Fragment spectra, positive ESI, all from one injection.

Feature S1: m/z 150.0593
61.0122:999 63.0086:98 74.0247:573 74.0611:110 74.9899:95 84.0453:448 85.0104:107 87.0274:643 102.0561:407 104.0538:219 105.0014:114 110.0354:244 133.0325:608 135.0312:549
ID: [M+H]+ of C5H11NO2S: Methionine, CSCCC(N)C(=O)O. Class: Carboxylic acids and derivatives. Retention 0.3 min.
Ranked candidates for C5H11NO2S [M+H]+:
Methionine, CSCCC(N)C(=O)O (0.94)
other (0.06)
Peaks:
133.0325 C5H9O2S+
105.0014 C3H5O2S+
104.0538 C4H10NS+
102.0561 C4H8NO2+
87.0274 C4H7S+
85.0104 C4H5S+
84.0453 C4H6NO+
74.9899 C2H3OS+
74.0611 C3H8NO+
74.0247 C2H4NO2+
61.0122 C2H5S+

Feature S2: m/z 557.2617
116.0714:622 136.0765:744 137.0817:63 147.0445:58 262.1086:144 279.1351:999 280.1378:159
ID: Ion formula C28H37N4O8+; adduct and structure open. Class: Carboxylic acids and derivatives. Retention 0.8 min.
Peaks:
279.1351 C14H19N2O4+
262.1086 C14H16NO4+
147.0445 C9H7O2+
136.0765 C8H10NO+
116.0714 C5H10NO2+

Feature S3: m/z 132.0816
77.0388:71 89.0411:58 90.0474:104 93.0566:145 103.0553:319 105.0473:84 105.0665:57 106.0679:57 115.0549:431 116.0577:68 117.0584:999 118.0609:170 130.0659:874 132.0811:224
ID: Ion formula C9H10N+; adduct and structure open. Retention 1.0 min.
Peaks:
132.0811 C9H10N+ precursor
117.0584 C8H7N+•
115.0549 C9H7+
103.0553 C8H7+
90.0474 C7H6+•
77.0388 C6H5+

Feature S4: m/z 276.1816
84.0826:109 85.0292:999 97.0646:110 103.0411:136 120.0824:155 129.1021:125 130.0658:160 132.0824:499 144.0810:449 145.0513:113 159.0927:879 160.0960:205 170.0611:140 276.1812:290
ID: Lipid: CAR 6:0;O (C13H25NO5, [M+H]+). The places of the oxygens and of any double bond are not determined. Retention 1.2 min.
Peaks:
276.1812 C13H26NO5+ precursor
145.0513 C6H9O4+
144.0810 C10H10N+
132.0824 C9H10N+
130.0658 C9H8N+
120.0824 C8H10N+
97.0646 C6H9O+
85.0292 C4H5O2+
84.0826 C5H10N+

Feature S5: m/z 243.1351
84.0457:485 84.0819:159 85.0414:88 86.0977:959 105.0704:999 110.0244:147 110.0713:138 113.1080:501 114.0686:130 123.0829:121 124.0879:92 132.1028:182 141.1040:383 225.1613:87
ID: Tentative composition C11H19N2O4+. Class: Carboxylic acids and derivatives. Retention 0.7 min.
Peaks:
141.1040 C7H13N2O+
132.1028 C6H14NO2+
113.1080 C6H13N2+
110.0244 C5H4NO2+
105.0704 C8H9+
86.0977 C5H12N+
85.0414 C3H5N2O+
84.0819 C5H10N+
84.0457 C4H6NO+

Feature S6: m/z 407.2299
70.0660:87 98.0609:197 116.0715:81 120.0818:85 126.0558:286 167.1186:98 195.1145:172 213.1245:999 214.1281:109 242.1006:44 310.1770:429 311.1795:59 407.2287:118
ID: C20H31N4O5+; most likely C20H30N4O5 as [M+H]+. No structure assigned. Retention 0.6 min.
Ranked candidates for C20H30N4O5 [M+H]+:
O=C(O)C1CCCN1C(=O)C1CCCN1C(=O)C1CCCN1C(=O)C1CCCN1 (in silico) (0.22)
O=C(OC(=O)C1CCCN1C(=O)C1CCCN1)C1CCCN1C(=O)C1CCCN1 (0.04)
other (0.74)
Peaks:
407.2287 C20H31N4O5+ precursor
310.1770 C15H24N3O4+
213.1245 C10H17N2O3+
195.1145 C10H15N2O2+
167.1186 C9H15N2O+
126.0558 C6H8NO2+
120.0818 C8H10N+
116.0715 C5H10NO2+
98.0609 C5H8NO+
70.0660 C4H8N+

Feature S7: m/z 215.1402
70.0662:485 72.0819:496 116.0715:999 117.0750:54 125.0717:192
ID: C10H19N2O3+; most likely C10H18N2O3 as [M+H]+. No structure assigned. Class: Carboxylic acids and derivatives. Retention 0.4 min.
Peaks:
125.0717 C6H9N2O+
116.0715 C5H10NO2+
72.0819 C4H10N+
70.0662 C4H8N+

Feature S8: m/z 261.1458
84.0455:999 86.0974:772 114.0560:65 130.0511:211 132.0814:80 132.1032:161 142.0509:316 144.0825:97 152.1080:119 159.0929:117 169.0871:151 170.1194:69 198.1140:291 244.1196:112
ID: gamma-Glutamylleucine, CC(C)CC(NC(=O)CCC(N)C(=O)O)C(=O)O or a close isomer (C11H20N2O5, [M+H]+). Class: Carboxylic acids and derivatives. Retention 1.2 min.
Ranked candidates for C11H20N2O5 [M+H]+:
gamma-Glutamylleucine, CC(C)CC(NC(=O)CCC(N)C(=O)O)C(=O)O (0.47)
gamma-Glu-Ile, CCC(C)C(NC(=O)CCC(N)C(=O)O)C(=O)O (0.05)
CC(C)CC(NC(CCC(N)=O)C(=O)O)C(=O)O (0.04)
Glu-Leu, CC(C)CC(NC(=O)C(N)CCC(=O)O)C(=O)O (0.03)
other (0.41)
Peaks:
244.1196 C11H18NO5+
198.1140 C10H16NO3+
170.1194 C9H16NO2+
169.0871 C9H13O3+
159.0929 C10H11N2+
152.1080 C9H14NO+
144.0825 C10H10N+
142.0509 C6H8NO3+
132.1032 C6H14NO2+
132.0814 C9H10N+
130.0511 C5H8NO3+
114.0560 C5H8NO2+
86.0974 C5H12N+
84.0455 C4H6NO+

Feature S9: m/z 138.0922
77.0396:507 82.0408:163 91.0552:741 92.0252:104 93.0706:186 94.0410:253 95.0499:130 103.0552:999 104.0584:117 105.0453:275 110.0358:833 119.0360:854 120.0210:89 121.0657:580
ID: Ion formula C8H12NO+; adduct and structure open. Retention 0.3 min.
Peaks:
121.0657 C8H9O+
103.0552 C8H7+
95.0499 C6H7O+
94.0410 C6H6O+•
93.0706 C7H9+
92.0252 C6H4O+•
91.0552 C7H7+
77.0396 C6H5+

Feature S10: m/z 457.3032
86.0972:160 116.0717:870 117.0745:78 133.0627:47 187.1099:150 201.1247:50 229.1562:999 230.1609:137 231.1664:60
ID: Ion formula C22H41N4O6+; adduct and structure open. Class: Carboxylic acids and derivatives. Retention 1.2 min.
Peaks:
229.1562 C11H21N2O3+
201.1247 C9H17N2O3+
187.1099 C8H15N2O3+
133.0627 C4H9N2O3+
116.0717 C5H10NO2+
86.0972 C5H12N+

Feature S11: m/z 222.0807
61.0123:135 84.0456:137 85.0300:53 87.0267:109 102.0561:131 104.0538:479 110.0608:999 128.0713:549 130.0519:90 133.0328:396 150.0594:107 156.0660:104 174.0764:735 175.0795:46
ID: C8H16NO4S+; most likely C8H15NO4S as [M+H]+. No structure assigned. Class: Carboxylic acids and derivatives. Retention 1.4 min.
Ranked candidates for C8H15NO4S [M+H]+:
N-lactoyl-Methionine, CSCCC(NC(=O)C(C)O)C(=O)O (0.21)
other (0.79)
Peaks:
174.0764 C7H12NO4+
156.0660 C7H10NO3+
150.0594 C5H12NO2S+
133.0328 C5H9O2S+
130.0519 C5H8NO3+
128.0713 C6H10NO2+
110.0608 C6H8NO+
104.0538 C4H10NS+
102.0561 C4H8NO2+
87.0267 C4H7S+
85.0300 C4H5O2+
84.0456 C4H6NO+
61.0123 C2H5S+

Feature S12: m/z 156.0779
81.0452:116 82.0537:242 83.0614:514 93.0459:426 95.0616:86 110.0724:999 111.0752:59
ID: [M+H]+ of histidine (C6H9N3O2); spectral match. NC(Cc1c[nH]cn1)C(=O)O. Belongs to Carboxylic acids and derivatives. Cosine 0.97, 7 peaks. Retention 0.2 min.
Peaks:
110.0724 C5H8N3+ histidine immonium
95.0616 C5H7N2+
93.0459 C5H5N2+
83.0614 C4H7N2+
81.0452 C4H5N2+

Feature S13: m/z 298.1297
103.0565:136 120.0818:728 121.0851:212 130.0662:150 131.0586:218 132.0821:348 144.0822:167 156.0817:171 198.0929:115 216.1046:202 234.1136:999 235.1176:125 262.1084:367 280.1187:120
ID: C14H20NO6+; most likely C14H19NO6 as [M+H]+. No structure assigned. Class: Carboxylic acids and derivatives. Retention 0.6 min.
Ranked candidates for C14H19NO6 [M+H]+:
O=C(O)C(Cc1ccccc1)NCC1(O)OCC(O)C1O (0.28)
O=CC(NC(Cc1ccccc1)C(=O)O)C(O)C(O)CO (in silico) (0.05)
O=C(O)C(Cc1ccccc1)N=CC(O)C(O)C(O)CO (in silico) (0.03)
other (0.64)
Peaks:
280.1187 C14H18NO5+
262.1084 C14H16NO4+
234.1136 C13H16NO3+
216.1046 C13H14NO2+
198.0929 C13H12NO+
156.0817 C11H10N+
144.0822 C10H10N+
132.0821 C9H10N+
130.0662 C9H8N+
120.0818 C8H10N+

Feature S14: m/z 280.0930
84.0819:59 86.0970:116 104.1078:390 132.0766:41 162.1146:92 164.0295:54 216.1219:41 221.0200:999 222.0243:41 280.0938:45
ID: [M+Na]+ of C8H20NO6P: Glycero-3-phosphocholine, C[N+](C)(C)CCOP(=O)([O-])OCC(O)CO. Class: Glycerophospholipids. Retention 0.3 min.
Ranked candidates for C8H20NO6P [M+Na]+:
Glycero-3-phosphocholine, C[N+](C)(C)CCOP(=O)([O-])OCC(O)CO (0.91)
other (0.09)
Peaks:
280.0938 C8H20NNaO6P+ precursor
221.0200 C5H11NaO6P+
162.1146 C7H16NO3+
104.1078 C5H14NO+ choline
86.0970 C5H12N+
84.0819 C5H10N+

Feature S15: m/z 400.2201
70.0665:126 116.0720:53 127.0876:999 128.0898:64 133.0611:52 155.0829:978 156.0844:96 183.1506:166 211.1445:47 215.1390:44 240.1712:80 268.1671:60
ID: C17H30N5O6+; most likely C17H29N5O6 as [M+H]+. No structure assigned. Retention 0.6 min.
Ranked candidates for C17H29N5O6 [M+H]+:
CC(C)CC(NC(=O)C1CCCN1C(=O)CN)C(=O)NC(CC(N)=O)C(=O)O (in silico) (0.07)
CCC(C)C(NC(=O)C1CCCN1C(=O)CN)C(=O)NC(CC(N)=O)C(=O)O (in silico) (0.03)
other (0.90)
Peaks:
268.1671 C13H22N3O3+
240.1712 C12H22N3O2+
183.1506 C10H19N2O+
155.0829 C7H11N2O2+
133.0611 C4H9N2O3+
127.0876 C6H11N2O+
116.0720 C5H10NO2+
70.0665 C4H8N+

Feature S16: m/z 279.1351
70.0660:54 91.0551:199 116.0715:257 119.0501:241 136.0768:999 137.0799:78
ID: tyrosyl-proline, C14H18N2O4, [M+H]+, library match (level 2). SMILES NC(Cc1ccc(O)cc1)C(=O)N1CCCC1C(=O)O. (Carboxylic acids and derivatives). Retention 0.7 min.
Peaks:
136.0768 C8H10NO+ tyrosine immonium
119.0501 C8H7O+
116.0715 C5H10NO2+
91.0551 C7H7+ benzyl/tropylium
70.0660 C4H8N+ pyrrolinium (proline/pyrrolidine immonium)

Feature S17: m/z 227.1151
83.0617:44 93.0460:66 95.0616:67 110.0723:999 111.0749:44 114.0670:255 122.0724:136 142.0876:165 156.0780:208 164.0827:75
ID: C9H14N4O3, seen as [M+H]+. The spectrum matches Carnosine, NCCC(O)=NC(Cc1cnc[nH]1)C(=O)O (MSI level 2). Retention 0.2 min.
Peaks:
164.0827 C8H10N3O+
156.0780 C6H10N3O2+
122.0724 C6H8N3+
110.0723 C5H8N3+ histidine immonium
95.0616 C5H7N2+
93.0460 C5H5N2+
83.0617 C4H7N2+

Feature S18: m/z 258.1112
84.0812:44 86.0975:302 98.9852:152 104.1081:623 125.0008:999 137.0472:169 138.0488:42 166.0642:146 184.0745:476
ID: Neutral formula C8H20NO6P ([M+H]+); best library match Glycero-3-phosphocholine, SMILES C[N+](C)(C)CCOP(=O)([O-])OCC(O)CO. The spectrum does not separate it from LPE O-3:0 (CCCOCC(O)COP(=O)(O)OCCN). Class: Lipids and lipid-like molecules > Glycerophospholipids. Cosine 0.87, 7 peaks. Retention 0.3 min.
Peaks:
184.0745 C5H15NO4P+
166.0642 C5H13NO3P+
125.0008 C2H6O4P+
104.1081 C5H14NO+
98.9852 H4O4P+
86.0975 C5H12N+

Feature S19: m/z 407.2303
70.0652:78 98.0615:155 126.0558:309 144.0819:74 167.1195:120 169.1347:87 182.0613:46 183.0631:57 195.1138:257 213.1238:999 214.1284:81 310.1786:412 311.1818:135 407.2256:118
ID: C20H31N4O5+; most likely C20H30N4O5 as [M+H]+. No structure assigned. Retention 1.4 min.
Ranked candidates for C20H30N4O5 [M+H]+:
O=C(O)C1CCCN1C(=O)C1CCCN1C(=O)C1CCCN1C(=O)C1CCCN1 (in silico) (0.22)
O=C(OC(=O)C1CCCN1C(=O)C1CCCN1)C1CCCN1C(=O)C1CCCN1 (0.04)
other (0.74)
Peaks:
310.1786 C15H24N3O4+
213.1238 C10H17N2O3+
195.1138 C10H15N2O2+
182.0613 C12H8NO+
169.1347 C9H17N2O+
167.1195 C9H15N2O+
144.0819 C10H10N+
126.0558 C6H8NO2+
98.0615 C5H8NO+
70.0652 C4H8N+

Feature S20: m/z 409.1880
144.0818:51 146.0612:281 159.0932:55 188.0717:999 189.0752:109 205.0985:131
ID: Ion formula C22H25N4O4+; adduct and structure open. Class: Indoles and derivatives. Retention 0.9 min.
Ranked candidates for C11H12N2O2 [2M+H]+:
Tryptophan, NC(Cc1c[nH]c2ccccc12)C(=O)O (0.30)
other (0.70)
Peaks:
205.0985 C11H13N2O2+
188.0717 C11H10NO2+
159.0932 C10H11N2+
146.0612 C9H8NO+
144.0818 C10H10N+

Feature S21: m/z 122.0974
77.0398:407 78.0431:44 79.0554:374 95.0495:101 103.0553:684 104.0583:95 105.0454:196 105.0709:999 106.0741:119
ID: Ion formula C8H12N+; adduct and structure open. Retention 0.7 min.
Peaks:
105.0709 C8H9+
79.0554 C6H7+
77.0398 C6H5+

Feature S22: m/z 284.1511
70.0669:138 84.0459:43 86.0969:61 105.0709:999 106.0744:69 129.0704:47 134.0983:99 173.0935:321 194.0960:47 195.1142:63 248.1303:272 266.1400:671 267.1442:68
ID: C14H22NO5+; most likely C14H21NO5 as [M+H]+. No structure assigned. Retention 0.8 min.
Peaks:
266.1400 C14H20NO4+
248.1303 C14H18NO3+
134.0983 C9H12N+
129.0704 C10H9+
105.0709 C8H9+
86.0969 C5H12N+
84.0459 C4H6NO+

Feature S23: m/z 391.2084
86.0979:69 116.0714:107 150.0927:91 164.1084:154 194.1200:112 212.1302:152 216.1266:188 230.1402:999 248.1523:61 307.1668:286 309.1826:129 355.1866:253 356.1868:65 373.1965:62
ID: C17H31N2O8+; most likely C17H30N2O8 as [M+H]+. No structure assigned. Class: Carboxylic acids and derivatives. Retention 1.4 min.
Ranked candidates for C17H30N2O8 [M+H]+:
CC(C)CC(NCC(=O)C(O)C(O)C(O)CO)C(=O)N1CCCC1C(=O)O (in silico) (0.17)
CCC(C)C(NCC(=O)C(O)C(O)C(O)CO)C(=O)N1CCCC1C(=O)O (in silico) (0.03)
other (0.80)
Peaks:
355.1866 C17H27N2O6+
309.1826 C16H25N2O4+
307.1668 C16H23N2O4+
248.1523 C11H22NO5+
230.1402 C11H20NO4+
212.1302 C11H18NO3+
194.1200 C11H16NO2+
164.1084 C10H14NO+
150.0927 C9H12NO+
116.0714 C5H10NO2+
86.0979 C5H12N+

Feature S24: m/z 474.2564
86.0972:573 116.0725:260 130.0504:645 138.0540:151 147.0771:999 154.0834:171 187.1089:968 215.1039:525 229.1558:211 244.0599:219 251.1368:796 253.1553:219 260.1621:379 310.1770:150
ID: C20H36N5O8+; most likely C20H35N5O8 as [M+H]+. No structure assigned. Retention 1.4 min.
Ranked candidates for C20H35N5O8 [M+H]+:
CCC(C)C(NC(=O)C(NC(=O)C(N)CC(=O)O)C(C)C)C(=O)NC(CCC(N)=O)C(=O)O (in silico) (0.06)
CC(C)CC(NC(=O)C(NC(=O)C(N)CC(=O)O)C(C)C)C(=O)NC(CCC(N)=O)C(=O)O (in silico) (0.05)
other (0.89)
Peaks:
310.1770 C15H24N3O4+
260.1621 C11H22N3O4+
251.1368 C8H19N4O5+
229.1558 C11H21N2O3+
215.1039 C9H15N2O4+
187.1089 C8H15N2O3+
154.0834 C3H12N3O4+
147.0771 C5H11N2O3+
130.0504 C5H8NO3+
116.0725 C5H10NO2+
86.0972 C5H12N+

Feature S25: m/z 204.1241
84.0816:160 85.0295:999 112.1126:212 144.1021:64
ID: Ion formula C9H18NO4+; adduct and structure open. Retention 0.3 min.
Peaks:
144.1021 C7H14NO2+
112.1126 C7H14N+
85.0295 C4H5O2+
84.0816 C5H10N+

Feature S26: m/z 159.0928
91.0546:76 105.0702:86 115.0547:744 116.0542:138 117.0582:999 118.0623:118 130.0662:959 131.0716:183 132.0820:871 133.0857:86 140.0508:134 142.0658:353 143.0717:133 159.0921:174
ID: C10H11N2+; most likely C10H10N2 as [M+H]+. No structure assigned. Class: Indoles and derivatives. Retention 0.9 min.
Ranked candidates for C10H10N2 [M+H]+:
1,2,3,4-tetrahydropyrrolo[2,3-b]indole, c1ccc2c3c([nH]c2c1)NCC3 (0.39)
3-(aziridin-2-yl)-1H-indole, c1ccc2c(C3CN3)c[nH]c2c1 (0.10)
2-(1H-indol-3-yl)ethanimine, N=CCc1c[nH]c2ccccc12 (0.06)
other (0.45)
Peaks:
159.0921 C10H11N2+ precursor
142.0658 C10H8N+
132.0820 C9H10N+
130.0662 C9H8N+
117.0582 C8H7N+•
115.0547 C9H7+
105.0702 C8H9+
91.0546 C7H7+

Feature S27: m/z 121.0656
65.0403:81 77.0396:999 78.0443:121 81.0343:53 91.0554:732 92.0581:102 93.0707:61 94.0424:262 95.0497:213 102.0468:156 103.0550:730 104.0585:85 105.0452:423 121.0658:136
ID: Ion formula C8H9O+; adduct and structure open. May be an in-source fragment. Retention 0.3 min.
Peaks:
121.0658 C8H9O+ precursor
103.0550 C8H7+
102.0468 C8H6+•
95.0497 C6H7O+
94.0424 C6H6O+•
93.0707 C7H9+
91.0554 C7H7+
81.0343 C5H5O+
77.0396 C6H5+
65.0403 C5H5+

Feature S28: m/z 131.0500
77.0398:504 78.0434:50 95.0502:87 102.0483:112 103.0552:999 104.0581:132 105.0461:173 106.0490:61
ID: Ion formula C9H7O+; adduct and structure open. Retention 0.5 min.
Peaks:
103.0552 C8H7+
102.0483 C8H6+•
77.0398 C6H5+

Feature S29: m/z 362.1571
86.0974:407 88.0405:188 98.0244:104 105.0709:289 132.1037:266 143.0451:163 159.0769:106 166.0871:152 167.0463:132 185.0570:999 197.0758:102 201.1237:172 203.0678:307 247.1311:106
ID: C14H24N3O8+; most likely C14H23N3O8 as [M+H]+. No structure assigned. Class: Polypeptides. Retention 0.8 min.
Ranked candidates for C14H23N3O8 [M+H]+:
Asp-Asp-Leu, CC(C)CC(NC(=O)C(CC(=O)O)NC(=O)C(N)CC(=O)O)C(=O)O (0.20)
Asp-Asp-Ile, CCC(C)C(NC(=O)C(CC(=O)O)NC(=O)C(N)CC(=O)O)C(=O)O (0.07)
other (0.73)
Peaks:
247.1311 C10H19N2O5+
203.0678 C7H11N2O5+
201.1237 C9H17N2O3+
185.0570 C7H9N2O4+
167.0463 C7H7N2O3+
166.0871 C9H12NO2+
159.0769 C6H11N2O3+
143.0451 C5H7N2O3+
132.1037 C6H14NO2+
105.0709 C8H9+
98.0244 C4H4NO2+
88.0405 C3H6NO2+
86.0974 C5H12N+

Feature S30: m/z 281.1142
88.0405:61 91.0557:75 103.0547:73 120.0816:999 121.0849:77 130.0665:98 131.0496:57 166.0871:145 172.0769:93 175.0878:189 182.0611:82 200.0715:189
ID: C13H16N2O5, seen as [M+H]+. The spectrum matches Asp-Phe, C(C(=O)O)C(N)C(=O)NC(Cc1ccccc1)C(=O)O (MSI level 2). Retention 1.0 min.
Peaks:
200.0715 C12H10NO2+
182.0611 C12H8NO+
175.0878 C10H11N2O+
172.0769 C11H10NO+
166.0871 C9H12NO2+
131.0496 C9H7O+
130.0665 C9H8N+
120.0816 C8H10N+ phenylalanine immonium
103.0547 C8H7+
91.0557 C7H7+ benzyl/tropylium
88.0405 C3H6NO2+

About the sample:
Species named by the depositors: Homo sapiens
Mass spectrometer: maXis
This injection: method: C18 RP-UHPLC, positive polarity, Bruker maXis Impact; extract: ethanol; material: pork.salami
Project: CIAO C18-LC-MS/MS Positive Polarity
Repository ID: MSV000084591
